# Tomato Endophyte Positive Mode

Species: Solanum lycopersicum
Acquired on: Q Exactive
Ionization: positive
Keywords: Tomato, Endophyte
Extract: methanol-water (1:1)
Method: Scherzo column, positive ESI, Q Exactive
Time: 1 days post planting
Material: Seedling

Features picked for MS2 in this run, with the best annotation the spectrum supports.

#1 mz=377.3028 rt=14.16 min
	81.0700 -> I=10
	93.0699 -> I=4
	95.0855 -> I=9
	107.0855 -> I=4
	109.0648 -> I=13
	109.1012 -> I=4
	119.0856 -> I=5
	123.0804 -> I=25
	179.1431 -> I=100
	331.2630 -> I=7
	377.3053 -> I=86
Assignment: Ion formula probably C24H41O3+.
Peak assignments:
m/z 81.0700 C6H9+
m/z 93.0699 C7H9+
m/z 95.0855 C7H11+
m/z 107.0855 C8H11+
m/z 109.0648 C7H9O+
m/z 109.1012 C8H13+
m/z 119.0856 C9H11+
m/z 123.0804 C8H11O+
m/z 179.1431 C12H19O+
m/z 331.2630 C22H35O2+
m/z 377.3053 precursor

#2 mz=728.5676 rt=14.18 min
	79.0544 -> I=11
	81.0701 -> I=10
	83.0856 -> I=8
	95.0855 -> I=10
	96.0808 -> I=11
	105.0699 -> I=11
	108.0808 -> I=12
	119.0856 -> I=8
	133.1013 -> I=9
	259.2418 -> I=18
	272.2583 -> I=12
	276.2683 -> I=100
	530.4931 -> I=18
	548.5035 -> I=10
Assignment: Lipid HexCer 35:2;O3 (C41H77NO9, [M+H]+); chains and positions are not fixed.
Peak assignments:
m/z 79.0544 C6H7+
m/z 81.0701 C6H9+
m/z 83.0856 C6H11+
m/z 95.0855 C7H11+
m/z 96.0808 C6H10N+
m/z 105.0699 C8H9+
m/z 108.0808 C7H10N+
m/z 119.0856 C9H11+
m/z 133.1013 C10H13+
m/z 259.2418 C19H31+
m/z 272.2583 C16H34NO2+
m/z 276.2683 C19H34N+
m/z 530.4931 C35H64NO2+
m/z 548.5035 C35H66NO3+

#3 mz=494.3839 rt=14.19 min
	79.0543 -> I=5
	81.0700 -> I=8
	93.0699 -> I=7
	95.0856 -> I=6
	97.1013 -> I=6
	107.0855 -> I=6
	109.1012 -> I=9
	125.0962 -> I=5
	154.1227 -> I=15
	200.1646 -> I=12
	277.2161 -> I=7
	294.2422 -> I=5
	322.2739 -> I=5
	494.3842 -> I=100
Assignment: Ion formula probably C29H52NO5+.
Peak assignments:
m/z 79.0543 C6H7+
m/z 81.0700 C6H9+
m/z 93.0699 C7H9+
m/z 95.0856 C7H11+
m/z 97.1013 C7H13+
m/z 107.0855 C8H11+
m/z 109.1012 C8H13+
m/z 125.0962 C8H13O+
m/z 154.1227 C9H16NO+
m/z 200.1646 C11H22NO2+
m/z 277.2161 C18H29O2+
m/z 294.2422 C18H32NO2+
m/z 322.2739 C20H36NO2+
m/z 494.3842 precursor

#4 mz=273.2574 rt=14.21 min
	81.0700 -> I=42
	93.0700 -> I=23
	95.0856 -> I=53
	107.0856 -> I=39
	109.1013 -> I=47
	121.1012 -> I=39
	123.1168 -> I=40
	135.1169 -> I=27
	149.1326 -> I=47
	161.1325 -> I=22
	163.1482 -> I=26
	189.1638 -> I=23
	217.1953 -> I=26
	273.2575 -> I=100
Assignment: Ion formula C20H33+; adduct and structure open.
Peak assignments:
m/z 81.0700 C6H9+
m/z 93.0700 C7H9+
m/z 95.0856 C7H11+
m/z 107.0856 C8H11+
m/z 109.1013 C8H13+
m/z 121.1012 C9H13+
m/z 123.1168 C9H15+
m/z 135.1169 C10H15+
m/z 149.1326 C11H17+
m/z 161.1325 C12H17+
m/z 163.1482 C12H19+
m/z 189.1638 C14H21+
m/z 217.1953 C16H25+
m/z 273.2575 precursor

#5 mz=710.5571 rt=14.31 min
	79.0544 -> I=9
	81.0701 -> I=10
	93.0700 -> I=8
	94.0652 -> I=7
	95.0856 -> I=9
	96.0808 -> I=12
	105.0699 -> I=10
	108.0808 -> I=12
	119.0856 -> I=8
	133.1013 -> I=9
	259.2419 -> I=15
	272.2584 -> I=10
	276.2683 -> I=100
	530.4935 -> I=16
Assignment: Ion formula C41H76NO8+; adduct and structure open. Likely class: Sphingolipids.
Peak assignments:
m/z 79.0544 C6H7+
m/z 81.0701 C6H9+
m/z 93.0700 C7H9+
m/z 94.0652 C6H8N+
m/z 95.0856 C7H11+
m/z 96.0808 C6H10N+
m/z 105.0699 C8H9+
m/z 108.0808 C7H10N+
m/z 119.0856 C9H11+
m/z 133.1013 C10H13+
m/z 259.2419 C19H31+
m/z 272.2584 C16H34NO2+
m/z 276.2683 C19H34N+
m/z 530.4935 C35H64NO2+

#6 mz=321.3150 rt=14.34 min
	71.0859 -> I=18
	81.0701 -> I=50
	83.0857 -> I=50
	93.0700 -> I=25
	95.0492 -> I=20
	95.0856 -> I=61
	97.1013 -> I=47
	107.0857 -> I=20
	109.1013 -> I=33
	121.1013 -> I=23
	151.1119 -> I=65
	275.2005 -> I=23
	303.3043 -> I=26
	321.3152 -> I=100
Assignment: Ion formula C22H41O+; adduct and structure open.
Peak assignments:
m/z 71.0859 C5H11+
m/z 81.0701 C6H9+
m/z 83.0857 C6H11+
m/z 93.0700 C7H9+
m/z 95.0492 C6H7O+
m/z 95.0856 C7H11+
m/z 97.1013 C7H13+
m/z 107.0857 C8H11+
m/z 109.1013 C8H13+
m/z 121.1013 C9H13+
m/z 151.1119 C10H15O+
m/z 303.3043 C22H39+
m/z 321.3152 precursor

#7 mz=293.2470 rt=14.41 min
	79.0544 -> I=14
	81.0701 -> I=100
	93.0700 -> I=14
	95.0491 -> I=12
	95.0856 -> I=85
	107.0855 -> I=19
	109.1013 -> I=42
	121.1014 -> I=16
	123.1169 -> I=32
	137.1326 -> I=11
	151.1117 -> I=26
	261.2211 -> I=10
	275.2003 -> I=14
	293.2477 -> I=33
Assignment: Likely formula C19H32O2 ([M+H]+, ion C19H33O2+). Likely class: Fatty Acyls.
Peak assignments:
m/z 79.0544 C6H7+
m/z 81.0701 C6H9+
m/z 93.0700 C7H9+
m/z 95.0491 C6H7O+
m/z 95.0856 C7H11+
m/z 107.0855 C8H11+
m/z 109.1013 C8H13+
m/z 121.1014 C9H13+
m/z 123.1169 C9H15+
m/z 137.1326 C10H17+
m/z 151.1117 C10H15O+
m/z 261.2211 C18H29O+
m/z 293.2477 precursor

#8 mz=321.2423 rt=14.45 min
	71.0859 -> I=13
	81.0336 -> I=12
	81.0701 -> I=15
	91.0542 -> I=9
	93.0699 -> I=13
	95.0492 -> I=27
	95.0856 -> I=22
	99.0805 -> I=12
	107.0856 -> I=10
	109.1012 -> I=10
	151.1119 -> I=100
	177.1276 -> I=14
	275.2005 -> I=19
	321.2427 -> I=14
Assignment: Likely formula C20H32O3 ([M+H]+, ion C20H33O3+).
Peak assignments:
m/z 71.0859 C5H11+
m/z 81.0336 C5H5O+
m/z 81.0701 C6H9+
m/z 91.0542 C7H7+
m/z 93.0699 C7H9+
m/z 95.0492 C6H7O+
m/z 95.0856 C7H11+
m/z 99.0805 C6H11O+
m/z 107.0856 C8H11+
m/z 109.1012 C8H13+
m/z 151.1119 C10H15O+
m/z 177.1276 C12H17O+
m/z 275.2005 C18H27O2+
m/z 321.2427 precursor
